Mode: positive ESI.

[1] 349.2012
strong (>30%): 151.0755 [C9H11O2+ loss of C11H18O3] 207.1379 [C13H19O2+ loss of C7H10O3] 331.1906 [C20H27O4+ loss of H2O] 349.2011 [C20H29O5+ (precursor)]
medium (5-30%): 81.0701 [C6H9+] 95.0492 [C6H7O+] 105.0700 [C8H9+] 107.0856 [C8H11+] 123.0805 [C8H11O+] 141.0549 [C7H9O3+] 145.1012 [C11H13+] 159.1169 [C12H15+ loss of C8H14O5] 173.1330 [C13H17+ loss of C7H12O5] 177.0910 [C11H13O2+ loss of C9H16O3] 187.1120 [C13H15O+ loss of C7H14O4] 189.1272 [C13H17O+ loss of C7H12O4] 215.1069 [C14H15O2+ loss of C6H14O3] 271.1692 [C18H23O2+ loss of C2H6O3] 275.1278 [C16H19O4+ loss of C4H10O] 293.1397 313.1796 [C20H25O3+ loss of 2 H2O] 331.1541
Call: Ion formula C20H29O5+; adduct and structure open. (p = 1.00). RT = 439 s

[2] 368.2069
strong (>30%): 101.0598 [C5H9O2+] 135.0804 [C9H11O+] 259.1689 [C17H23O2+ loss of C2H7NO4] 287.1641 [C18H23O3+ loss of CH7NO3] 295.1728 305.1747 [C18H25O4+ loss of CH5NO2] 315.1589 [C19H23O4+ loss of 2 H2O + NH3] 333.1697 [C19H25O5+ loss of H2O + NH3] 351.1804 [C19H27O6+ loss of NH3]
medium (5-30%): 89.0598 [C4H9O2+] 133.0649 [C9H9O+] 165.0372 231.1378 [C15H19O2+ loss of C4H11NO4] 245.1540 [C16H21O2+ loss of C3H9NO4] 269.1536 [C18H21O2+ loss of CH9NO4] 273.1488 [C17H21O3+ loss of C2H9NO3] 277.1630 291.1591 [C17H23O4+ loss of C2H7NO2] 305.1384 [C17H21O5+ loss of C2H9NO] 319.1536 [C18H23O5+ loss of CH7NO] 333.1326 351.1428
Call: Ion C19H30NO6+, likely [M+NH4]+ of C19H26O6; structure open. (p = 0.98). RT = 439 s

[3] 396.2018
strong (>30%): 301.1436 [C18H21O4+ loss of C2H9NO3] 315.1589 [C19H23O4+ loss of CH7NO3] 319.1541 [C18H23O5+ loss of C2H7NO2] 333.1696 [C19H25O5+ loss of CH5NO2] 343.1537 [C20H23O5+ loss of 2 H2O + NH3] 361.1645 [C20H25O6+ loss of H2O + NH3] 361.2024 379.1742
medium (5-30%): 123.0806 [C8H11O+] 255.1377 [C17H19O2+ loss of C3H11NO5] 259.1327 [C16H19O3+ loss of C4H11NO4] 269.1539 [C18H21O2+ loss of C2H9NO5] 273.1486 [C17H21O3+ loss of C3H9NO4] 283.1337 [C18H19O3+ loss of C2H11NO4] 287.1642 [C18H23O3+ loss of C2H7NO4] 297.1487 [C19H21O3+ loss of CH9NO4] 315.1957 329.1378 [C19H21O5+ loss of CH9NO2] 343.1913 347.1490 [C19H23O6+ loss of CH7NO] 379.2133 396.1996 [C20H30NO7+ (precursor)]
Call: Ion C20H30NO7+, likely [M+NH4]+ of C20H26O7; structure open. (p = 0.98). RT = 439 s

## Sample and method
Source given for the study: Ocean Environmental Samples
Instrument: Q Exactive
Method: Q Exactive LC-MS
Data set: 220420 PlumesBlooms EnvMetabOrbi
